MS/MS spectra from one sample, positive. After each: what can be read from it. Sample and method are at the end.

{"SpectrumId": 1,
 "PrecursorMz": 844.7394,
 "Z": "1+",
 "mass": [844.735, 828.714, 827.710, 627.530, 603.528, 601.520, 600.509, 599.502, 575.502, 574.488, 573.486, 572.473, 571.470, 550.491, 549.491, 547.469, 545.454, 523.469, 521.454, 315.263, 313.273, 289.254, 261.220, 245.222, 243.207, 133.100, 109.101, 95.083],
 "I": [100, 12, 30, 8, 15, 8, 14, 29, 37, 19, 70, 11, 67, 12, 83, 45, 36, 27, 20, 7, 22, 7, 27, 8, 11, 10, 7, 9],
 "ann": ["C53H98NO6+ precursor", "", "C53H95O6+", "", "", "C39H69O4+", "C39H68O4+•", "C39H67O4+", "C37H67O4+", "", "C37H65O4+", "", "C37H63O4+", "", "", "C35H63O4+", "C35H61O4+", "C33H63O4+", "C33H61O4+", "", "C19H37O3+", "", "C18H29O+", "", "", "", "C8H13+", ""]}
Annotation: Level 3: TG 50:4 | C53H94O6 | [M+NH4]+. Observed at 5379 s.

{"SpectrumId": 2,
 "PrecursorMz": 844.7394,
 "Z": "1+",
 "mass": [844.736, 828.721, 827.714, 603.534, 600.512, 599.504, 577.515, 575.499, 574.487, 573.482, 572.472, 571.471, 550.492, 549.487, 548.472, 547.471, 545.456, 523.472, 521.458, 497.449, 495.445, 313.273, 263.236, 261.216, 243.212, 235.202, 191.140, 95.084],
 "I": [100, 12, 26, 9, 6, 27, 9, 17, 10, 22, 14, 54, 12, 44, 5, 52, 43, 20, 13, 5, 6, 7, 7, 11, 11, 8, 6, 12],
 "ann": ["C53H98NO6+ precursor", "C53H96O6+•", "C53H95O6+", "C39H71O4+", "C39H68O4+•", "C39H67O4+", "", "", "", "", "", "C37H63O4+", "", "C35H65O4+", "", "C35H63O4+", "C35H61O4+", "C33H63O4+", "", "", "C34H57NO+•", "C19H37O3+", "C18H31O+", "", "", "", "", ""]}
Annotation: Level 3: TG 50:4 | C53H94O6 | [M+NH4]+. Observed at 5381 s.

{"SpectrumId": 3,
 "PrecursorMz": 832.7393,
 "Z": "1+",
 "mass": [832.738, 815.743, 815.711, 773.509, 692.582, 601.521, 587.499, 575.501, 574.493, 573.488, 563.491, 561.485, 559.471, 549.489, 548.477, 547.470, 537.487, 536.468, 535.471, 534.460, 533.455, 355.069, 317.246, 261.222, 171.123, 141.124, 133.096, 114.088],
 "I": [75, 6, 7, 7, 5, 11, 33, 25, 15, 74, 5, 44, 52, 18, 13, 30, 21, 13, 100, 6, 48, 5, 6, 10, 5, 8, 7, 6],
 "ann": ["C52H98NO6+ precursor", "", "C52H95O6+", "", "C42H78NO6+", "C39H69O4+", "", "C37H67O4+", "", "C37H65O4+", "", "C36H65O4+", "C36H63O4+", "C35H65O4+", "C35H64O4+•", "C35H63O4+", "C34H65O4+", "C33H62NO4+", "C34H63O4+", "", "C34H61O4+", "", "C21H33O2+", "", "", "", "", ""]}
Annotation: triacylglycerol; TG 49:3; C52H94O6; [M+NH4]+. Observed at 5383 s.

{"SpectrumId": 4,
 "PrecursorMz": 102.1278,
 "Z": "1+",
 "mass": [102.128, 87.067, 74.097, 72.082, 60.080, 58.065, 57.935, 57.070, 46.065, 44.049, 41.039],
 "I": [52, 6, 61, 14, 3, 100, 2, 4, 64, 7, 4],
 "ann": ["C6H16N+ precursor", "", "C4H12N+", "C4H10N+", "", "C3H8N+", "", "C4H9+", "C2H8N+", "C2H6N+", "C3H5+"]}
Annotation: Composition C6H16N+; not identified further. Class: Organonitrogen compounds. Observed at 5384 s.

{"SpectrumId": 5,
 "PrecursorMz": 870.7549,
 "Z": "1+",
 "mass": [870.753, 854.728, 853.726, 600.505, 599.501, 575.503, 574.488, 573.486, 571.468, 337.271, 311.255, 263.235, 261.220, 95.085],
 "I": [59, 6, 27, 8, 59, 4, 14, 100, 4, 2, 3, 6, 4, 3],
 "ann": ["C55H100NO6+ precursor", "", "C55H97O6+", "", "C39H67O4+", "", "", "C37H65O4+", "", "", "", "C18H31O+", "", ""]}
Annotation: Lipid: TG 52:5 (C55H96O6, [M+NH4]+). Observed at 5391 s.

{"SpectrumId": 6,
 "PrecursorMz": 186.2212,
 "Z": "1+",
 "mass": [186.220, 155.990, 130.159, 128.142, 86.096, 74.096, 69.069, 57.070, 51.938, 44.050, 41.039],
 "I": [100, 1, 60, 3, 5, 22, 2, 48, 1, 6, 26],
 "ann": ["C12H28N+ precursor", "", "C8H20N+ (piece *N(CCCC)CCCC)", "", "C5H12N+", "C4H12N+", "", "C4H9+ (piece *CCCC)", "", "", ""]}
Annotation: C12H27N, seen as [M+H]+. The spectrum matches Tributylamine, CCCCN(CCCC)CCCC (MSI level 2). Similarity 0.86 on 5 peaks. Observed at 5393 s.

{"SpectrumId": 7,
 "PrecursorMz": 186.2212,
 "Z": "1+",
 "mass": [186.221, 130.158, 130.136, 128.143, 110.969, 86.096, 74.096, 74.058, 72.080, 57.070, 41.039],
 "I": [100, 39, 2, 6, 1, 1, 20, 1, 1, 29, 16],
 "ann": ["C12H28N+ precursor", "C8H20N+", "", "C8H18N+", "", "", "C4H12N+", "", "", "C4H9+", "C3H5+"]}
Annotation: Composition C12H28N+; not identified further. Class: Organonitrogen compounds. Observed at 5395 s.

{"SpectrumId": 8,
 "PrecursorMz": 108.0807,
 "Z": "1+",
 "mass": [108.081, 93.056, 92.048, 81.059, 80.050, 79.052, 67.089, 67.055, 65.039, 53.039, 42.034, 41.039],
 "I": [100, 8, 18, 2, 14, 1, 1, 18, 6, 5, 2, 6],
 "ann": ["C7H10N+ precursor", "C6H7N+•", "C6H6N+", "", "C5H6N+", "", "", "C5H7+", "C5H5+", "", "C2H4N+", "C3H5+"]}
Annotation: Putatively 2,6-Dimethylpyridine (C7H9N, [M+H]+): Cc1cccc(C)n1. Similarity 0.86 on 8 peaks. Observed at 5399 s.

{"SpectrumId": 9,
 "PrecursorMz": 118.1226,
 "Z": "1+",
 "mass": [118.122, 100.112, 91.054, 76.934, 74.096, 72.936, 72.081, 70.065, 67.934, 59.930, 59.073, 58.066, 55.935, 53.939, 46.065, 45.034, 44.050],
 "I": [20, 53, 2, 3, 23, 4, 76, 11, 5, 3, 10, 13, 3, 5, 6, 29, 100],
 "ann": ["C6H16NO+ precursor", "C6H14N+", "", "", "C4H12N+", "", "C4H10N+", "C4H8N+", "", "", "", "C3H8N+", "", "", "C2H8N+", "C2H5O+", "C2H6N+"]}
Annotation: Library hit: N,N-Diethylethanolamine; C6H15NO; [M+H]+; CCN(CC)CCO. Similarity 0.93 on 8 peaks. Observed at 5401 s.

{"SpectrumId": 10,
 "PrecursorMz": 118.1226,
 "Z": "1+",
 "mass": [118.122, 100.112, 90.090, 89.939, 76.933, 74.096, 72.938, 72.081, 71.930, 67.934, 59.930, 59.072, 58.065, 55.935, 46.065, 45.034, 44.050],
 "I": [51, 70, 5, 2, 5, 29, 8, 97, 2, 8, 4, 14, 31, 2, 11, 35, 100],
 "ann": ["C6H16NO+ precursor", "C6H14N+", "", "", "", "C4H12N+", "", "C4H10N+", "", "", "", "", "C3H8N+", "", "C2H8N+", "C2H5O+", "C2H6N+"]}
Annotation: [M+H]+, C6H15NO, CCN(CC)CCO, N,N-Diethylethanolamine [level 2]. Compound class: Organonitrogen compounds. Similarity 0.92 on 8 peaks. Observed at 5403 s.

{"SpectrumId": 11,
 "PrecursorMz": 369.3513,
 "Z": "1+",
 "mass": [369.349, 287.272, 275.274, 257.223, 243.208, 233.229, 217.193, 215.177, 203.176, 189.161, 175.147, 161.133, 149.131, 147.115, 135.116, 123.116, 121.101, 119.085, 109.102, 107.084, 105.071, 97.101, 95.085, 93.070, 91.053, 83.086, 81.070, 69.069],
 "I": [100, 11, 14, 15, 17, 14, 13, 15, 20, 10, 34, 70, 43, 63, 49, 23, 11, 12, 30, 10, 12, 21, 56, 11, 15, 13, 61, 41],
 "ann": ["C27H45+ precursor", "C21H35+", "C20H35+", "", "", "", "", "", "", "", "C13H19+", "C12H17+", "C11H17+", "", "", "C9H15+", "C9H13+", "C9H11+", "C8H13+", "", "C8H9+", "C7H13+", "C7H11+", "C7H9+", "C7H7+", "C6H11+", "C6H9+", "C5H9+"]}
Annotation: Composition C27H45+; not identified further. Class: Steroids and steroid derivatives. Observed at 5406 s.
Possible structures (probability): Cholestan-3-One, CC(C)CCCC(C)C1CCC2C3CCC4CC(=O)CCC4(C)C3CCC12C as [M+H-H2O]+ (18%); 5-beta-cholestan-3-beta,6-beta-diol, CC(C)CCCC(C)C1CCC2C3CC(O)C4CC(O)CCC4(C)C3CCC12C as [M+H-2H2O]+ (7%); 5beta-cholestane-3alpha,7alpha-diol, CC(C)CCCC(C)C1CCC2C3C(O)CC4CC(O)CCC4(C)C3CCC12C as [M+H-2H2O]+ (6%); 5alpha-Hydroxycholesterol, CC(C)CCCC(C)C1CCC2C3CCC4(O)CC(O)CCC4(C)C3CCC12C as [M+H-2H2O]+ (6%); CC(C)CCCC(C)C1CCC2C3CCC4CC(O)CC(O)C4(C)C3CCC12C as [M+H-2H2O]+ (5%); none of these (58%)

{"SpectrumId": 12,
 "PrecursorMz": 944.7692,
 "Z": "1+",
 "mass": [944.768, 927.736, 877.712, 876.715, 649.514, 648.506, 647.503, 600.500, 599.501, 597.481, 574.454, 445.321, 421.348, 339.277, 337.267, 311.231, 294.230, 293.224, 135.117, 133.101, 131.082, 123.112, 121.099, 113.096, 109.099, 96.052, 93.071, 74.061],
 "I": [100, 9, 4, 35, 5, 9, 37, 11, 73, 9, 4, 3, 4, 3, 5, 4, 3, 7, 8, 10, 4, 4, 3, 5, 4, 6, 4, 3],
 "ann": ["C61H102NO6+ precursor", "", "", "C57H96O6+•", "", "", "C43H67O4+", "C38H66NO4+", "C39H67O4+", "", "", "", "C30H45O+", "", "", "", "", "", "C10H15+", "C10H13+", "", "", "", "C7H13O+", "", "", "C7H9+", "C3H8NO+"]}
Annotation: triacylglycerol; TG 58:10; C61H98O6; [M+NH4]+. Observed at 5414 s.

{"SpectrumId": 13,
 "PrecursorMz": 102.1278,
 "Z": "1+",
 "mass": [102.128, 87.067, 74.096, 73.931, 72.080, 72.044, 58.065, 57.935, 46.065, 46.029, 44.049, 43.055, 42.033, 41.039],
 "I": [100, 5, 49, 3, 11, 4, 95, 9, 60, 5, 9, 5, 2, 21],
 "ann": ["C6H16N+ precursor", "", "C4H12N+", "", "C4H10N+", "", "C3H8N+", "", "C2H8N+", "", "C2H6N+", "C3H7+", "", "C3H5+"]}
Annotation: Likely formula C6H15N ([M+H]+, ion C6H16N+). Class: Organonitrogen compounds. Observed at 5420 s.
Possible structures for C6H15N [M+H]+ (probability): Triethylamine, CCN(CC)CC (47%); none of these (53%)

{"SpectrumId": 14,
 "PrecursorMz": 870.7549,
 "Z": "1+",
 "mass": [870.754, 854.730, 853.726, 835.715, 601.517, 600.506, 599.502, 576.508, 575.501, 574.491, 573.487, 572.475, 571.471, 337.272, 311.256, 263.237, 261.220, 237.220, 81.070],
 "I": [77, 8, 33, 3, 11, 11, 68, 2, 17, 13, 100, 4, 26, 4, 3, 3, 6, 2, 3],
 "ann": ["C55H100NO6+ precursor", "", "C55H97O6+", "", "C39H69O4+", "", "C39H67O4+", "", "C37H67O4+", "", "C37H65O4+", "", "C37H63O4+", "C21H37O3+", "", "", "C18H29O+", "", ""]}
Annotation: Level 3: TG 52:5 | C55H96O6 | [M+NH4]+. Observed at 5425 s.

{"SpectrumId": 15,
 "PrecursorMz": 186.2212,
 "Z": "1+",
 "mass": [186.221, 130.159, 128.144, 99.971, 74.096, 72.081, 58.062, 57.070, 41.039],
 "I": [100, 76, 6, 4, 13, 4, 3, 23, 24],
 "ann": ["C12H28N+ precursor", "C8H20N+", "", "", "C4H12N+", "C4H10N+", "", "C4H9+", "C3H5+"]}
Annotation: Composition C12H28N+; not identified further. Class: Organonitrogen compounds. Observed at 5427 s.

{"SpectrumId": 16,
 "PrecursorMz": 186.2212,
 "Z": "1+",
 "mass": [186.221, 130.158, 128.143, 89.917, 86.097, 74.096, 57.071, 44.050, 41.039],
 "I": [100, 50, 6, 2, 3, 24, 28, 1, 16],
 "ann": ["C12H28N+ precursor", "C8H20N+", "C8H18N+", "", "C5H12N+", "C4H12N+", "C4H9+", "", "C3H5+"]}
Annotation: Composition C12H28N+; not identified further. Class: Organonitrogen compounds. Observed at 5430 s.

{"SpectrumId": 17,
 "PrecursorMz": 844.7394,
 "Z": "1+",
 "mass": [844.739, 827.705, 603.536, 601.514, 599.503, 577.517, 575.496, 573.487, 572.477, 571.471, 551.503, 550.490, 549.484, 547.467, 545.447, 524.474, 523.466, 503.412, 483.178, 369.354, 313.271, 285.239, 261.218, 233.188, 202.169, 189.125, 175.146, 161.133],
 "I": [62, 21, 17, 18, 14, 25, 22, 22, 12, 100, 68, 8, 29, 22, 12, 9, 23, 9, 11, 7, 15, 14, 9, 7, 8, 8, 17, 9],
 "ann": ["C53H98NO6+ precursor", "", "", "", "C39H67O4+", "C37H69O4+", "", "C37H65O4+", "C37H64O4+•", "C37H63O4+", "C35H67O4+", "", "C35H65O4+", "", "", "", "", "", "", "", "", "", "", "", "", "", "", ""]}
Annotation: Lipid: TG 50:4 (C53H94O6, [M+NH4]+). Observed at 5433 s.

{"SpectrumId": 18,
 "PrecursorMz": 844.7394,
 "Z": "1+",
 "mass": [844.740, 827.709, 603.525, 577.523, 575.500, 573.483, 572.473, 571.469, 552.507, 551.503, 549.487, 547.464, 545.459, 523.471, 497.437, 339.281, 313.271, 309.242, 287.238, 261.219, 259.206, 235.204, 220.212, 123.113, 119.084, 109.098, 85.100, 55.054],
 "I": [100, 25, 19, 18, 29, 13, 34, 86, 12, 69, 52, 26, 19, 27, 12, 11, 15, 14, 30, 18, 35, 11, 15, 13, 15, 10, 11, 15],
 "ann": ["C53H98NO6+ precursor", "C53H95O6+", "", "", "C37H67O4+", "", "", "C37H63O4+", "", "C35H67O4+", "C35H65O4+", "", "", "C33H63O4+", "C34H57O2+", "", "", "C19H33O3+", "", "C18H29O+", "C18H27O+", "C16H27O+", "", "", "", "", "", "C4H7+"]}
Annotation: triacylglycerol; TG 50:4; C53H94O6; [M+NH4]+. Sum composition; the individual chains are not resolved. Observed at 5435 s.

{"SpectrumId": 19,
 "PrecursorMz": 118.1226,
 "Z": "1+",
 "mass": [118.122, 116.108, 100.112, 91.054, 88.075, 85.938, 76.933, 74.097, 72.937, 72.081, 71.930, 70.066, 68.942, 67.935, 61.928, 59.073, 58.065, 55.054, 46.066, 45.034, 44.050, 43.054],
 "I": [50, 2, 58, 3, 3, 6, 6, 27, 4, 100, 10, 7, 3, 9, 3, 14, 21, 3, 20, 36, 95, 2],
 "ann": ["C6H16NO+ precursor", "", "C6H14N+", "", "", "", "", "C4H12N+", "", "C4H10N+", "", "C4H8N+", "", "", "", "", "C3H8N+", "", "C2H8N+", "C2H5O+", "C2H6N+", ""]}
Annotation: C6H15NO, seen as [M+H]+. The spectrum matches N,N-Diethylethanolamine, C(O)CN(CC)CC (MSI level 2). Belongs to Organonitrogen compounds. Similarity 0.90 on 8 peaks. Observed at 5436 s.

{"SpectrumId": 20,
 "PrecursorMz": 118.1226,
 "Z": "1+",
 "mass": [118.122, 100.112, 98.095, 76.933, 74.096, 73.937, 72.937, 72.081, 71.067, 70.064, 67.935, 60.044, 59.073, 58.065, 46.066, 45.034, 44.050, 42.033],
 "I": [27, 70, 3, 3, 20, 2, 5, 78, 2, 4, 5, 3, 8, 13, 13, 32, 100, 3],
 "ann": ["C6H16NO+ precursor", "C6H14N+", "", "", "C4H12N+", "", "", "C4H10N+", "", "C4H8N+", "", "", "", "C3H8N+", "", "C2H5O+", "C2H6N+", ""]}
Annotation: [M+H]+, C6H15NO, CCN(CC)CCO, N,N-Diethylethanolamine [level 2]. (Organic nitrogen compounds / Organonitrogen compounds). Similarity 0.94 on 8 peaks. Observed at 5437 s.

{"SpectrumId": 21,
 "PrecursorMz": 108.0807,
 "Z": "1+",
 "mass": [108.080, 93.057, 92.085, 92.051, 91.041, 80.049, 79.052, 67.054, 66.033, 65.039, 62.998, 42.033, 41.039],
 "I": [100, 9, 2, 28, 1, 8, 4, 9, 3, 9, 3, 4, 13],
 "ann": ["C7H10N+ precursor", "C6H7N+•", "", "", "", "C5H6N+", "", "C5H7+", "", "C5H5+", "", "C2H4N+", "C3H5+"]}
Annotation: 2,6-Dimethylpyridine, C7H9N, [M+H]+, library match (level 2). SMILES Cc1cccc(C)n1. Class: Organoheterocyclic compounds / Pyridines and derivatives. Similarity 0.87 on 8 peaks. Observed at 5439 s.

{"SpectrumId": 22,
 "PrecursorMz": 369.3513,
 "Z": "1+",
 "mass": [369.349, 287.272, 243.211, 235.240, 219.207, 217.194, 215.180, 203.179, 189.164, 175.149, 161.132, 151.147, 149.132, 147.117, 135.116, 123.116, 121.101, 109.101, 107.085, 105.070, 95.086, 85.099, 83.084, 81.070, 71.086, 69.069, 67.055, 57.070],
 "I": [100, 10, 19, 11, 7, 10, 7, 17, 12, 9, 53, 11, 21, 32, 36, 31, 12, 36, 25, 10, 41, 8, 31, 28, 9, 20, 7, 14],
 "ann": ["C27H45+ precursor", "C21H35+", "C18H27+", "", "", "C16H25+", "", "C15H23+", "C14H21+", "C13H19+", "C12H17+", "C11H19+", "C11H17+", "C11H15+", "C10H15+", "C9H15+", "C9H13+", "C8H13+", "C8H11+", "C8H9+", "C7H11+", "", "C6H11+", "C6H9+", "C5H11+", "C5H9+", "C5H7+", "C4H9+"]}
Annotation: Composition C27H45+; not identified further. Class: Steroids and steroid derivatives. Observed at 5439 s.

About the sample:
Sample origin: Homo sapiens
Mass spectrometer: 6545 Q-TOF LC/MS
Data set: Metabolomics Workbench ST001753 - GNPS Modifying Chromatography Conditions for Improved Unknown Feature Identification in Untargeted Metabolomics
